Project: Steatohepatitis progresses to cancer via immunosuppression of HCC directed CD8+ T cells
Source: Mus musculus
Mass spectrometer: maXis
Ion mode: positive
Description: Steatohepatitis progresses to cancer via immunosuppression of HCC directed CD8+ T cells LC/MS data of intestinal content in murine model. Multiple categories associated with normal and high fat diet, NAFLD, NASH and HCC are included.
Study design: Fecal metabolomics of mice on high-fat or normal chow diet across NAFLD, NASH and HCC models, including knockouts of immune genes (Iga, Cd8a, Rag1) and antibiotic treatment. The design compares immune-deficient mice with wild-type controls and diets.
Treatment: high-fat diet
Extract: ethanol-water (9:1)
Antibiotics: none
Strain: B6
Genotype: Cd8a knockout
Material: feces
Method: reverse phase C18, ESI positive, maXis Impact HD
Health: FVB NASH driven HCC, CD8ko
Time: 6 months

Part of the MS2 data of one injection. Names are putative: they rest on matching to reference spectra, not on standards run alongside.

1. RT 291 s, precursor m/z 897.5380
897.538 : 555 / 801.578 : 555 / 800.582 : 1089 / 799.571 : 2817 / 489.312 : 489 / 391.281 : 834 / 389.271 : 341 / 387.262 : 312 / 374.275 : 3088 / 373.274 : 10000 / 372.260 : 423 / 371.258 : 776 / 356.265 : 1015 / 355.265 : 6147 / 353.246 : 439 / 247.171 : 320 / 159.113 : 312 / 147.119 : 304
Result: Not annotated.

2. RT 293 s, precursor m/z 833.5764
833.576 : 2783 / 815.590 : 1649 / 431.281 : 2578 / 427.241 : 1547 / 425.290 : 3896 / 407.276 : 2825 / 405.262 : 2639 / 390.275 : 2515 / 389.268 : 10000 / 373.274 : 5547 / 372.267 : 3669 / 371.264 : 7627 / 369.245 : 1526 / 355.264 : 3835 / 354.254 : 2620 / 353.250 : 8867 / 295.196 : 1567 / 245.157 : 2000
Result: Not annotated.

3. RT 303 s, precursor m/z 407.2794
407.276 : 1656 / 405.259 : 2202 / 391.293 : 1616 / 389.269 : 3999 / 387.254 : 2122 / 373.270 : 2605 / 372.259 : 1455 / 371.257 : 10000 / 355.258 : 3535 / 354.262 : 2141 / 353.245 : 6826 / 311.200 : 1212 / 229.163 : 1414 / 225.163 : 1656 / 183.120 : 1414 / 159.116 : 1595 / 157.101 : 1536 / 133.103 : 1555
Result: Ion formula C24H39O5+; adduct and structure open. Class: Steroids and steroid derivatives.
Annotated peaks: 157.101: C12H13+; 159.116: C12H15+; 311.200: C21H27O2+ (loss of C3H12O3); 353.245: C24H33O2+ (loss of 3 H2O); 371.257: C24H35O3+ (loss of 2 H2O); 389.269: C24H37O4+ (loss of H2O); 407.276: precursor

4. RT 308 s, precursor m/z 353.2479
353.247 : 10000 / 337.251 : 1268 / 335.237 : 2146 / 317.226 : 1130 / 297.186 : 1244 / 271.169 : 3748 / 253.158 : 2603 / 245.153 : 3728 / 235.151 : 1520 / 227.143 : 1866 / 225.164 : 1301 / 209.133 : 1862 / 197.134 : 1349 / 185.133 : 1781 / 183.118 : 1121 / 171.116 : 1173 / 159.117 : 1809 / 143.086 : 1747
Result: Ion formula C24H33O2+; adduct and structure open. Class: Steroids and steroid derivatives. May be an in-source fragment.
Annotated peaks: 143.086: C11H11+; 159.117: C12H15+ (loss of C12H18O2); 171.116: C13H15+ (loss of C11H18O2); 183.118: C14H15+ (loss of C10H18O2); 185.133: C14H17+ (loss of C10H16O2); 197.134: C15H17+ (loss of C9H16O2); 209.133: C16H17+ (loss of C8H16O2); 225.164: C17H21+ (loss of C7H12O2); 227.143: C16H19O+ (loss of C8H14O); 235.151: C18H19+ (loss of C6H14O2); 245.153: C16H21O2+ (loss of C8H12); 253.158: C18H21O+ (loss of C6H12O); 271.169: C18H23O2+ (loss of C6H10); 297.186: C20H25O2+ (loss of C4H8); 317.226: C24H29+ (loss of 2 H2O); 335.237: C24H31O+ (loss of H2O); 353.247: precursor

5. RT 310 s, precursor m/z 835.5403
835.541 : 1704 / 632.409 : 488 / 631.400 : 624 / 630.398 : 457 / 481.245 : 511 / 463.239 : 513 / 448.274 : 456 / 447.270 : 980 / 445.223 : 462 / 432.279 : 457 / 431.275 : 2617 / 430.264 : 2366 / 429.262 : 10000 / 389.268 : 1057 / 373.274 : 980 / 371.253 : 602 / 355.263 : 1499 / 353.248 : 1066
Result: Ion formula C48H76NaO10+; adduct and structure open. Class: Steroids and steroid derivatives.
Annotated peaks: 371.253: C22H36NaO3+; 631.400: C38H56NaO6+; 835.541: precursor

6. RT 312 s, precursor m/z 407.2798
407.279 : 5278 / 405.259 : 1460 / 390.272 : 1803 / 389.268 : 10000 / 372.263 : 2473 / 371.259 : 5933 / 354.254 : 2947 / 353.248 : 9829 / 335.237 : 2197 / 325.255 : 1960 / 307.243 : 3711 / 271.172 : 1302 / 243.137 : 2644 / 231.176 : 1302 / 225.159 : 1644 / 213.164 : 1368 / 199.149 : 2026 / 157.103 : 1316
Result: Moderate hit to 3-alpha-7-beta-12-keto, CC(CCC(=O)O)C1CCC2C3C(O)CC4CC(O)CCC4(C)C3CC(=O)C12C; C24H38O5 as [M+H]+. The formula is firmer than the structure. Class: Lipids and lipid-like molecules / Steroids and steroid derivatives.
Annotated peaks: 157.103: C12H13+; 199.149: C15H19+; 213.164: C16H21+ (loss of C8H18O5); 231.176: C16H23O+ (loss of C8H16O4); 307.243: C23H31+ (loss of CH8O5); 325.255: C23H33O+ (loss of CH6O4); 335.237: C24H31O+ (loss of H8O4); 353.248: C24H33O2+ (loss of 3 H2O); 371.259: C24H35O3+ (loss of 2 H2O); 389.268: C24H37O4+ (loss of H2O); 407.279: precursor

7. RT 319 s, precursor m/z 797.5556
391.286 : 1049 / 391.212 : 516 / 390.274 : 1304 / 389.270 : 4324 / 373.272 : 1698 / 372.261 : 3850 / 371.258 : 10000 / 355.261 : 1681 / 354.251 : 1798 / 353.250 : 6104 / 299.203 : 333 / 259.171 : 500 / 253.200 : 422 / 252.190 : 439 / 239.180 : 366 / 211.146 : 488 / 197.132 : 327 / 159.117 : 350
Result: Unknown.

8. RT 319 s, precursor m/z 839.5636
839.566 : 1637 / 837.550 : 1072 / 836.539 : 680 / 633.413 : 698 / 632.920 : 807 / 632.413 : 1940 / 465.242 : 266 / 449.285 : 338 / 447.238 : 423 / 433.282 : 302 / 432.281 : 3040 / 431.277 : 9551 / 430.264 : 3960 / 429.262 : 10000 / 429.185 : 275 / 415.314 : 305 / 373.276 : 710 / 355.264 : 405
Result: Ion formula C48H80NaO10+; adduct and structure open. Class: Steroids and steroid derivatives.
Annotated peaks: 373.276: C24H37O3+; 633.413: C38H58NaO6+; 839.566: precursor

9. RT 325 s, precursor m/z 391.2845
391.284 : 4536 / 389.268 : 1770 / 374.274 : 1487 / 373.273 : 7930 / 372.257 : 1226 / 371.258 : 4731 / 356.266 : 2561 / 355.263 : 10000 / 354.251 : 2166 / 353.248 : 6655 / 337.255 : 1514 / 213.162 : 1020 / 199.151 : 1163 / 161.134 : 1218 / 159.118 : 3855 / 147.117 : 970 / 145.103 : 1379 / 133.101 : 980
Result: Ion formula C24H39O4+; adduct and structure open. Class: Steroids and steroid derivatives.
Annotated peaks: 133.101: C10H13+; 145.103: C11H13+; 147.117: C11H15+; 159.118: C12H15+; 161.134: C12H17+; 213.162: C16H21+ (loss of C8H18O4); 337.255: C24H33O+ (loss of 3 H2O); 355.263: C24H35O2+ (loss of 2 H2O); 373.273: C24H37O3+ (loss of H2O); 391.284: precursor

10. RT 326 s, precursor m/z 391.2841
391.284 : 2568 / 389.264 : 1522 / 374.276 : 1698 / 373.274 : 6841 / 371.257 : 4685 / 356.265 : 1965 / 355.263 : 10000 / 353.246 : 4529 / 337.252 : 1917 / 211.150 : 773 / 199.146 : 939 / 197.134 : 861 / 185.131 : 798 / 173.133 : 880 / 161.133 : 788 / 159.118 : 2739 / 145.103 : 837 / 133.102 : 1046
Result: Ion formula C24H39O4+; adduct and structure open. Class: Steroids and steroid derivatives.
Annotated peaks: 133.102: C10H13+; 145.103: C11H13+; 159.118: C12H15+; 161.133: C12H17+; 173.133: C13H17+; 185.131: C14H17+; 197.134: C15H17+ (loss of C9H22O4); 211.150: C16H19+ (loss of C8H20O4); 337.252: C24H33O+ (loss of 3 H2O); 355.263: C24H35O2+ (loss of 2 H2O); 373.274: C24H37O3+ (loss of H2O); 391.284: precursor

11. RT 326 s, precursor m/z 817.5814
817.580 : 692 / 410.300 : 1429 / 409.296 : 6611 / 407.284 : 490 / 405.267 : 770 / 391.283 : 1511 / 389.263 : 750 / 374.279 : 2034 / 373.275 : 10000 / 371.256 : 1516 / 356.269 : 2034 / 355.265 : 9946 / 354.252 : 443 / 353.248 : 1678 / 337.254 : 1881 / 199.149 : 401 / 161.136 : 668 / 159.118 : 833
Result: Ion formula C48H81O10+; adduct and structure open. Class: Steroids and steroid derivatives.
Annotated peaks: 159.118: C12H15+; 199.149: C15H19+; 337.254: C24H33O+; 353.248: C24H33O2+; 355.265: C24H35O2+; 371.256: C24H35O3+; 373.275: C24H37O3+; 391.283: C24H39O4+; 405.267: C24H37O5+; 409.296: C24H41O5+; 817.580: precursor

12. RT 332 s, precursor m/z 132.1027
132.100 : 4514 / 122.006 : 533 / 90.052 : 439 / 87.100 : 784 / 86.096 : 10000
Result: Ion C6H14NO2+, likely [M+H]+ of C6H13NO2; structure open. Class: Carboxylic acids and derivatives.
Annotated peaks: 86.096: C5H12N+ (loss of CH2O2)
Chance of each structure for C6H13NO2 [M+H]+: 2-(propylamino)propanoic acid, CCCNC(C)C(=O)O: 0.07; Leucine, CC(C)CC(N)C(=O)O: 0.07; something else: 0.86

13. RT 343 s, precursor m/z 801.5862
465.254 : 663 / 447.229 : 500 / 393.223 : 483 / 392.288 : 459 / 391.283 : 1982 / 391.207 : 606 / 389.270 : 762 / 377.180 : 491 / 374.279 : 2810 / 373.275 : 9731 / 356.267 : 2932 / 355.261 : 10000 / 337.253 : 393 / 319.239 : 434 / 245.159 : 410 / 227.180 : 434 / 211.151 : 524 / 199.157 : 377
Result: Unknown.

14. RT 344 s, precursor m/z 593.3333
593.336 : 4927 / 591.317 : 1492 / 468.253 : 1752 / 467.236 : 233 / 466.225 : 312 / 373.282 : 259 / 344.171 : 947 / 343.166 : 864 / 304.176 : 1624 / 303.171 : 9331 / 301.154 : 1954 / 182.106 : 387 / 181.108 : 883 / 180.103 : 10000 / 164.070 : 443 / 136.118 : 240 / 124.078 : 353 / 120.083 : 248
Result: Ion C33H45N4O6+, likely [M+H]+ of C33H44N4O6; structure open. Class: Tetrapyrroles and derivatives.
Annotated peaks: 164.070: C9H10NO2+; 180.103: C10H14NO2+; 301.154: C17H21N2O3+; 593.336: precursor
Chance of each structure for C33H44N4O6 [M+H]+: Urobilinogen, CCC1=C(C)C(Cc2[nH]c(Cc3[nH]c(CC4NC(=O)C(C)=C4CC)c(C)c3CCC(=O)O)c(CCC(=O)O)c2C)NC1=O: 0.47; CCC1=C(C)C(Cc2[nH]c(Cc3[nH]c(CC4NC(=O)C(CC)=C4C)c(C)c3CCC(=O)O)c(CCC(=O)O)c2C)NC1=O: 0.14; something else: 0.39

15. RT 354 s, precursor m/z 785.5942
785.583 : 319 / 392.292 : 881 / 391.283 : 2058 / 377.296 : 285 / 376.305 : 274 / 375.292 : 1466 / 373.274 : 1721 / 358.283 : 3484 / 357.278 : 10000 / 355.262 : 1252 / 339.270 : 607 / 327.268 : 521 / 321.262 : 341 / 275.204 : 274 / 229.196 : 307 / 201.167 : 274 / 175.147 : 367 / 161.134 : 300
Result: Ion formula C48H81O8+; adduct and structure open. Class: Steroids and steroid derivatives.
Annotated peaks: 327.268: C23H35O+; 339.270: C24H35O+; 355.262: C24H35O2+; 357.278: C24H37O2+; 373.274: C24H37O3+; 375.292: C24H39O3+; 391.283: C24H39O4+
Chance of each structure for C24H40O4 [2M+H]+: Deoxycholic acid, CC(CCC(=O)O)C1CCC2C3CCC4CC(O)CCC4(C)C3CC(O)C12C: 0.30; ChenoDeoxyCholic acid, CC(CCC(=O)O)C1CCC2C3C(O)CC4CC(O)CCC4(C)C3CCC12C: 0.13; Hyodeoxycholic acid, CC(CCC(=O)O)C1CCC2C3CC(O)C4CC(O)CCC4(C)C3CCC12C: 0.05; CC(CCC(=O)O)C1CCC2C3CCC4CC(O)CCC4(C)C3C(O)CC12C: 0.04; 1beta,3alpha-Dihydroxy-5beta-cholan-24-oic Acid, CC(CCC(=O)O)C1CCC2C3CCC4CC(O)CC(O)C4(C)C3CCC12C: 0.03; something else: 0.45

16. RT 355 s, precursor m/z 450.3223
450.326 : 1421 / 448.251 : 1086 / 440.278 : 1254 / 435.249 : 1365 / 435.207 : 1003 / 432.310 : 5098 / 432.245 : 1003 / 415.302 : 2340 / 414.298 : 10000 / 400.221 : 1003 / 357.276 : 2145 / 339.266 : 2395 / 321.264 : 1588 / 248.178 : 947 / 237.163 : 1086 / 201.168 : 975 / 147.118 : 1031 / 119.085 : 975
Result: Ion formula C26H44NO5+; adduct and structure open. Class: Steroids and steroid derivatives.
Annotated peaks: 119.085: C9H11+; 147.118: C11H15+; 237.163: C18H21+; 321.264: C17H37O5+ (loss of C9H7N); 339.266: C24H35O+ (loss of C2H9NO4); 357.276: C24H37O2+ (loss of C2H7NO3); 414.298: C26H40NO3+ (loss of 2 H2O); 432.310: C26H42NO4+ (loss of H2O); 450.326: precursor

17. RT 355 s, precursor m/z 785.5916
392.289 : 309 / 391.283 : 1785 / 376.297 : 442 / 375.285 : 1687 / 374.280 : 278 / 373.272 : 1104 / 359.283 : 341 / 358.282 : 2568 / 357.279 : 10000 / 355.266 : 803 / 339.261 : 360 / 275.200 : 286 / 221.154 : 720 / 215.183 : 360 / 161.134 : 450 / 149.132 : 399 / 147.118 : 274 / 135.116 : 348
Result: Ion formula C48H81O8+; adduct and structure open. Class: Steroids and steroid derivatives.
Annotated peaks: 161.134: C12H17+; 221.154: C14H21O2+; 355.266: C24H35O2+; 357.279: C24H37O2+; 373.272: C24H37O3+; 375.285: C24H39O3+; 391.283: C24H39O4+
Chance of each structure for C24H40O4 [2M+H]+: ChenoDeoxyCholic acid, CC(CCC(=O)O)C1CCC2C3C(O)CC4CC(O)CCC4(C)C3CCC12C: 0.30; Hyodeoxycholic acid, CC(CCC(=O)O)C1CCC2C3CC(O)C4CC(O)CCC4(C)C3CCC12C: 0.06; something else: 0.64

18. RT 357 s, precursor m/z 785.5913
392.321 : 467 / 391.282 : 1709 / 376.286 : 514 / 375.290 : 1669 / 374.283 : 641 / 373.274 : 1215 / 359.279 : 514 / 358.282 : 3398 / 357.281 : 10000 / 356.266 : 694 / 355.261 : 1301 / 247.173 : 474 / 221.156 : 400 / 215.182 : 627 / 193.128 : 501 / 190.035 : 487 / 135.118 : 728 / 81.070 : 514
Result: Ion formula C48H81O8+; adduct and structure open.
Annotated peaks: 81.070: C6H9+; 135.118: C10H15+; 221.156: C14H21O2+; 355.261: C24H35O2+; 357.281: C24H37O2+; 359.279: C20H39O5+; 373.274: C24H37O3+; 375.290: C24H39O3+; 391.282: C24H39O4+

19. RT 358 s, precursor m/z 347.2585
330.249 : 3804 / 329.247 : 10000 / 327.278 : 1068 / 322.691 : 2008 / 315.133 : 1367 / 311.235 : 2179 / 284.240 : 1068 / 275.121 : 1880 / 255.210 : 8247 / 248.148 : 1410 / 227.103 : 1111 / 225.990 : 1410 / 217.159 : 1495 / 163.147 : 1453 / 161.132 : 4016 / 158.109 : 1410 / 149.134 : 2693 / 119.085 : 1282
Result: Ion formula C22H35O3+; adduct and structure open.
Annotated peaks: 119.085: C9H11+; 161.132: C12H17+ (loss of C10H18O3); 163.147: C12H19+ (loss of C10H16O3); 217.159: C15H21O+ (loss of C7H14O2); 255.210: C19H27+ (loss of C3H8O3); 311.235: C22H31O+ (loss of 2 H2O); 329.247: C22H33O2+ (loss of H2O)

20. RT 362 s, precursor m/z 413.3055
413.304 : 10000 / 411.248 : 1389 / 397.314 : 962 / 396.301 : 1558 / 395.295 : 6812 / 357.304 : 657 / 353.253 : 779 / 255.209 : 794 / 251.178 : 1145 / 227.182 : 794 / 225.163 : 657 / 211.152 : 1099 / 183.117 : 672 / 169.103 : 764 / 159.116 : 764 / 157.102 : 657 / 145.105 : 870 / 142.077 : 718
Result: Ion formula C27H41O3+; adduct and structure open. Class: Steroids and steroid derivatives.
Annotated peaks: 157.102: C12H13+; 159.116: C12H15+; 169.103: C13H13+; 183.117: C14H15+; 225.163: C17H21+ (loss of C10H20O3); 251.178: C19H23+ (loss of C8H18O3); 255.209: C19H27+ (loss of C8H14O3); 395.295: C27H39O2+ (loss of H2O); 413.304: precursor
Chance of each structure for C27H40O3 [M+H]+: Calcipotriol, C=C1C(=CC=C2CCCC3(C)C2CCC3C(C)C=CC(O)C2CC2)CC(O)CC1O: 0.21; 5alpha,8alpha-Epidioxycholesta-6,9(11),22-trien-3beta-ol, CC(C)CC=CC(C)C1CCC2C34C=CC5(CC(O)CCC5(C)C3=CCC12C)OO4: 0.03; something else: 0.76

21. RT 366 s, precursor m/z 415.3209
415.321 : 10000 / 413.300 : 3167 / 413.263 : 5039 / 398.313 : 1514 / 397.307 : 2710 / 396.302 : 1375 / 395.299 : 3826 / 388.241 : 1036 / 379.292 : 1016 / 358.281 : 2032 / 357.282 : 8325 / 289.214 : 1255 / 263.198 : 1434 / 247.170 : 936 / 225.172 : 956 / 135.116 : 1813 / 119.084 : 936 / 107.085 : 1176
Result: Ion formula C27H43O3+; adduct and structure open.
Annotated peaks: 107.085: C8H11+; 119.084: C9H11+; 135.116: C10H15+; 247.170: C16H23O2+ (loss of C11H20O); 263.198: C17H27O2+ (loss of C10H16O); 289.214: C19H29O2+ (loss of C8H14O); 357.282: C24H37O2+ (loss of C3H6O); 397.307: C27H41O2+ (loss of H2O); 415.321: precursor

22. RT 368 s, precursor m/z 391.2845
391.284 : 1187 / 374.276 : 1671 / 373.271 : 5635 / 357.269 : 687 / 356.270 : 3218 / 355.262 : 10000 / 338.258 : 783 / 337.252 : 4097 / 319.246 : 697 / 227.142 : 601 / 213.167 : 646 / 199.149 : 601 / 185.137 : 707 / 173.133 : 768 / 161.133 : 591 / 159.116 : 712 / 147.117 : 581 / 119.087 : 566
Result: Level 3: C24H38O4 | [M+H]+ | 3a,7k-chenodeoxy-cholic-acid or isomer | CC(CCC(=O)O)C1CCC2C3C(=O)CC4CC(O)CCC4(C)C3CCC12C. Class: Steroids and steroid derivatives.
Annotated peaks: 159.116: C12H15+; 173.133: C13H17+; 199.149: C15H19+ (loss of C9H20O4); 337.252: C24H33O+ (loss of 3 H2O); 355.262: C24H35O2+ (loss of 2 H2O); 373.271: C24H37O3+ (loss of H2O); 391.284: precursor

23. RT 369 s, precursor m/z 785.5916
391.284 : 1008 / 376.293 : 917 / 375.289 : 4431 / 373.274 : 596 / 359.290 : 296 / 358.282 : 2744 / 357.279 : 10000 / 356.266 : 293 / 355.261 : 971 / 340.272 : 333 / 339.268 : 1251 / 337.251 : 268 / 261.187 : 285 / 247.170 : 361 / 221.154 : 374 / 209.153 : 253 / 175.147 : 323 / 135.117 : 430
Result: Ion formula C48H81O8+; adduct and structure open. Class: Steroids and steroid derivatives.
Annotated peaks: 135.117: C10H15+; 339.268: C24H35O+; 355.261: C24H35O2+; 357.279: C24H37O2+; 373.274: C24H37O3+; 375.289: C24H39O3+; 391.284: C24H39O4+

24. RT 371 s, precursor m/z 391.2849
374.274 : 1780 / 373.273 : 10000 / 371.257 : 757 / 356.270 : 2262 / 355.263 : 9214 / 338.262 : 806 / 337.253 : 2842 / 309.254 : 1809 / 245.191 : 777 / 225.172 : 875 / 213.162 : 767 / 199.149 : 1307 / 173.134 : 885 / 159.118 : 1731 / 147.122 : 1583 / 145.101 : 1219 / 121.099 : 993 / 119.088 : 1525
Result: Ion formula C24H39O4+; adduct and structure open. Class: Steroids and steroid derivatives. May be an in-source fragment.
Annotated peaks: 145.101: C11H13+; 159.118: C12H15+; 173.134: C13H17+; 199.149: C15H19+ (loss of C9H20O4); 213.162: C16H21+ (loss of C8H18O4); 245.191: C17H25O+ (loss of C7H14O3); 337.253: C24H33O+ (loss of 3 H2O); 355.263: C24H35O2+ (loss of 2 H2O); 373.273: C24H37O3+ (loss of H2O)

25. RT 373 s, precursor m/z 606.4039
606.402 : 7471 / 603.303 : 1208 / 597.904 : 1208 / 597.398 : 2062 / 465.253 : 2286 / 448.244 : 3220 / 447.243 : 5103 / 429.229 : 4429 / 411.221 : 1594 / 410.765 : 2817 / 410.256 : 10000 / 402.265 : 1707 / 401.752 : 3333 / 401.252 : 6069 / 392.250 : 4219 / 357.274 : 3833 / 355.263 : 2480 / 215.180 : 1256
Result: Not annotated.

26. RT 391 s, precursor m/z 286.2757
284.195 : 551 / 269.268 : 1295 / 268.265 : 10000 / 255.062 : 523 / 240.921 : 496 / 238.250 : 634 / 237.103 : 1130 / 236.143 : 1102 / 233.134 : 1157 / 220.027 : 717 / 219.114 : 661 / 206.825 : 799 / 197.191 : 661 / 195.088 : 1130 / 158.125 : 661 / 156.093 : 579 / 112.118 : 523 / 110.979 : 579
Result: Ion C17H36NO2+, likely [M+H]+ of C17H35NO2; structure open.
Annotated peaks: 197.191: C13H25O+ (loss of C4H11NO); 238.250: C16H32N+ (loss of CH4O2); 268.265: C17H34NO+ (loss of H2O)

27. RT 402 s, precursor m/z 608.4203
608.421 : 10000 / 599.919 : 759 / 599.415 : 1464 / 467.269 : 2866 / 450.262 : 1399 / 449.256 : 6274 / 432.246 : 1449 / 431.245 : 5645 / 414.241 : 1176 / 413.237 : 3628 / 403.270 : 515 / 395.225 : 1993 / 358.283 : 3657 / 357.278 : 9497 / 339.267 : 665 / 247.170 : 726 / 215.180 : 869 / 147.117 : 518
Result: No confident match or formula.

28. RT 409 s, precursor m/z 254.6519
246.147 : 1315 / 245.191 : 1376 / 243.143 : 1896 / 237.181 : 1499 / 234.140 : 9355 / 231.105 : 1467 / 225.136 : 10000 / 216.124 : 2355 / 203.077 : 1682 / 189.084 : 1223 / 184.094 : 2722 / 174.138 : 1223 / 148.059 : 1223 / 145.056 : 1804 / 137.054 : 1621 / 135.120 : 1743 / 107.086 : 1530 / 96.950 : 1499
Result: No annotation.

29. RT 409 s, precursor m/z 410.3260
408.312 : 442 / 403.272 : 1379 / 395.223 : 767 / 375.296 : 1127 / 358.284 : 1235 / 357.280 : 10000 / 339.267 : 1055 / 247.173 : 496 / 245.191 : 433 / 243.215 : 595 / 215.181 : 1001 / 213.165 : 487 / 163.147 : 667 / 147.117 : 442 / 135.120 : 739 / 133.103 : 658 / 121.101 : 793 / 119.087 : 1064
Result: Ion C24H44NO4+, likely [M+NH4]+ of C24H40O4; structure open. Class: Steroids and steroid derivatives.
Annotated peaks: 119.087: C9H11+; 121.101: C9H13+; 133.103: C10H13+; 147.117: C11H15+; 163.147: C12H19+; 213.165: C16H21+ (loss of C8H23NO4); 215.181: C16H23+ (loss of C8H21NO4); 339.267: C24H35O+ (loss of H9NO3); 357.280: C24H37O2+ (loss of 2 H2O + NH3)
Chance of each structure for C24H40O4 [M+NH4]+: Hyodeoxycholic acid, CC(CCC(=O)O)C1CCC2C3CC(O)C4CC(O)CCC4(C)C3CCC12C: 0.10; CC(CC(=O)O)C1CCC2C3CC(O)CC4CC(O)CCC4(C)C3CCC12C: 0.05; Deoxycholic acid, CC(CCC(=O)O)C1CCC2C3CCC4CC(O)CCC4(C)C3CC(O)C12C: 0.04; Isodeoxycholic acid, CC(CCC(=O)O)C1CCC2C3C(O)CC4CCCCC4(C)C3CC(O)C12C: 0.03; something else: 0.78
